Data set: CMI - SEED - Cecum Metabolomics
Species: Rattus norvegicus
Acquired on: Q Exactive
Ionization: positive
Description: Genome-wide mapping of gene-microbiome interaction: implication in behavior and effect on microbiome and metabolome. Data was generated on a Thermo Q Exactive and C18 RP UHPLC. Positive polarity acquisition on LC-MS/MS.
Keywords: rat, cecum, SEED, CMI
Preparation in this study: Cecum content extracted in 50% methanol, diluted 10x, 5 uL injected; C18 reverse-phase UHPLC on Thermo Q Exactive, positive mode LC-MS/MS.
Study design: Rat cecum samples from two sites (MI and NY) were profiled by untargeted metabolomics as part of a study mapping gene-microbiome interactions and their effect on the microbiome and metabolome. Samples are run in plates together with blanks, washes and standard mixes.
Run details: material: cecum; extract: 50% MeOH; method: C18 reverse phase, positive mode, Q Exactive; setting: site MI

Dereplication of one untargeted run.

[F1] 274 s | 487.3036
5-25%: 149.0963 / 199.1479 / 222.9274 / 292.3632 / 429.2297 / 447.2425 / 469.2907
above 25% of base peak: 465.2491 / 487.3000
Unassigned.

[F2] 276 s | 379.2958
below 5%: 69.0702 [C5H9+] / 95.0855 / 123.1172 / 227.1797 / 255.1767 / 345.2653 / 361.2405
5-25%: 67.0545 [C5H7+] / 81.0699 [C6H9+] / 109.1011 [C8H13+] / 147.0802 [C10H11O+] / 151.0752 [C9H11O2+] / 163.0755 [C10H11O2+] / 175.0750 [C11H11O2+] / 245.1901 [C17H25O+] / 273.1839 / 290.2107 [C18H28NO2+ loss of C4H11NO] / 362.2885 / 379.2983 [C22H39N2O3+ (precursor)]
above 25% of base peak: 72.0810 [C4H10N+] / 344.2571 [C22H34NO2+ loss of H2O + NH3] / 361.2849 [C22H37N2O2+ loss of H2O]
C22H39N2O3+; most likely C22H38N2O3 as [M+H]+. No structure assigned.

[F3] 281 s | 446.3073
below 5%: 81.0699 / 121.1009 / 133.1010 [C10H13+] / 147.1171 [C11H15+] / 173.1326 / 175.1117 / 175.1473 / 177.1279 / 185.1329 / 199.1494 / 213.1636 / 319.2413 / 398.3061 / 399.3092
5-25%: 159.1170 [C12H15+] / 161.1328 [C12H17+] / 174.0943 [C8H16NOS+] / 337.2524 [C24H33O+] / 428.2997 / 446.3073 [C27H44NO2S+ (precursor)]
above 25% of base peak: 75.0265 [C3H7S+] / 92.0527 [C3H10NS+]
Tentative composition C27H44NO2S+.
Structure candidates for C27H45NO3S [M+H-H2O]+, most likely first: CSCCNC(=O)CCC(C)C1CCC2C3C(=O)CC4CC(O)CCC4(C)C3CCC12C (in silico), p=0.14 | other, p=0.86

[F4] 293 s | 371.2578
below 5%: 105.0695 [C8H9+] / 161.1317 [C12H17+] / 211.1483 [C16H19+] / 261.1837
5-25%: 81.0700 [C6H9+] / 93.0699 [C7H9+] / 95.0855 [C7H11+] / 119.0856 [C9H11+] / 131.0853 [C10H11+] / 133.1015 [C10H13+] / 135.1166 [C10H15+] / 147.1163 [C11H15+] / 157.1013 [C12H13+] / 159.1167 [C12H15+] / 163.1113 [C11H15O+] / 171.1168 [C13H15+] / 173.1325 [C13H17+] / 175.1118 [C12H15O+] / 189.1278 / 335.2368 [C24H31O+ loss of 2 H2O]
above 25% of base peak: 353.2479 [C24H33O2+ loss of H2O] / 371.2578 [C24H35O3+ (precursor)]
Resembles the [M+H-2H2O]+ spectrum of Muricholic acid (CC(CCC(=O)O)C1CCC2C3C(O)C(O)C4CC(O)CCC4(C)C3CCC12C, m/z 373.2737); the precursor differs by -H2. (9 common, 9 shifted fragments) Ion formula C24H35O3+. The formula is firmer than the structure.

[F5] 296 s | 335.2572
5-25%: 119.0854 [C9H11+] / 123.1169 [C9H15+]
above 25% of base peak: 81.0698 / 93.0698 / 95.0855 [C7H11+] / 105.0697 [C8H9+] / 107.0853 [C8H11+] / 109.1012 [C8H13+] / 121.1011 [C9H13+] / 133.1011 [C10H13+] / 135.1168 [C10H15+] / 145.1009 [C11H13+] / 147.1167 [C11H15+] / 149.1324 [C11H17+] / 159.1164 [C12H15+] / 161.1322 [C12H17+] / 185.1329 / 255.2097 [C19H27+ loss of C2H8O3] / 281.2254 [C21H29+ loss of 3 H2O] / 299.2359 [C21H31O+ loss of 2 H2O] / 317.2473 [C21H33O2+ loss of H2O] / 335.2604 [C21H35O3+ (precursor)]
[M+H]+ of C21H34O3. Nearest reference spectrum 11-Keto-pregnanediol, CC(O)C1CCC2C3CCC4CC(O)CCC4(C)C3C(=O)CC12C; the fit is partial, so an isomer is as likely.

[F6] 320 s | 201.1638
below 5%: 63.9674
5-25%: 103.0301 / 105.0700 [C8H9+ loss of C7H12] / 107.0856 [C8H11+ loss of C7H10] / 131.0853 [C10H11+ loss of C5H10] / 145.1013 [C11H13+ loss of C4H8] / 151.1453 / 159.1166 [C12H15+ loss of C3H6] / 171.9171 / 178.8972
above 25% of base peak: 201.1637 [C15H21+ (precursor)]
The ion is C15H21+.

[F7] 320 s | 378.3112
5-25%: 114.8388 / 151.9169 / 266.2213
above 25% of base peak: 305.2948 [C20H37N2+ loss of C2H3NO2] / 332.3053 [C21H38N3+ loss of CH2O2] / 378.3105 [C22H40N3O2+ (precursor)]
The ion is C22H40N3O2+.

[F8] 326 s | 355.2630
5-25%: 81.0700 [C6H9+] / 95.0854 [C7H11+] / 107.0855 [C8H11+] / 109.1012 [C8H13+] / 119.0855 [C9H11+] / 121.1011 [C9H13+] / 133.1011 [C10H13+] / 147.1169 [C11H15+] / 159.1169 [C12H15+] / 161.1325 [C12H17+] / 199.1478 [C15H19+] / 201.1636 [C15H21+] / 213.1638 [C16H21+] / 215.1790 [C16H23+] / 227.1790 [C17H23+] / 245.1536 [C16H21O2+] / 310.2606 / 337.2524 [C24H33O+ loss of H2O]
above 25% of base peak: 145.1012 [C11H13+] / 149.1325 [C11H17+] / 309.2570 [C23H33+ loss of CH2O2] / 355.2632 [C24H35O2+ (precursor)]
The ion is C24H35O2+.

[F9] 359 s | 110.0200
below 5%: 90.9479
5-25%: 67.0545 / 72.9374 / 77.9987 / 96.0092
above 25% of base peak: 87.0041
No annotation.

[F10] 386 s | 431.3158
5-25%: 57.0702 [C4H9+] / 85.0649 [C5H9O+] / 89.9486 / 98.8767 / 107.0854 [C8H11+] / 109.1016 [C8H13+] / 121.1015 [C9H13+] / 133.1018 [C10H13+] / 145.1016 [C11H13+] / 147.1165 [C11H15+] / 157.1013 [C12H13+] / 180.0550 / 413.3068 / 431.3152 [C27H43O4+ (precursor)]
above 25% of base peak: 253.1949 [C19H25+] / 271.2054 [C19H27O+]
The ion is C27H43O4+.

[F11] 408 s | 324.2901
below 5%: 56.0500 [C3H6N+] / 60.0449 [C2H6NO+] / 79.0544 [C6H7+] / 81.0699 [C6H9+] / 95.0856 [C7H11+] / 107.0857 [C8H11+] / 135.1165 [C10H15+] / 282.2786 [C18H36NO+ loss of C2H2O]
5-25%: 82.0653 / 93.0699 [C7H9+] / 252.2675 [C17H34N+ loss of C3H4O2] / 265.2736 / 306.2800 [C20H36NO+ loss of H2O]
above 25% of base peak: 264.2684 [C18H34N+ loss of C2H4O2]
C20H39NO3, seen as [M+H-H2O]+: Cer 18:1;O2/2:0.

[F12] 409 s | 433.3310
5-25%: 85.0647 [C5H9O+] / 161.1326 [C12H17+] / 256.2124 / 274.2264 / 415.3203 [C27H43O3+ loss of H2O] / 416.3232 / 433.3303 [C27H45O4+ (precursor)]
above 25% of base peak: 255.2105 [C19H27+] / 273.2213 [C19H29O+]
The ion is C27H45O4+.
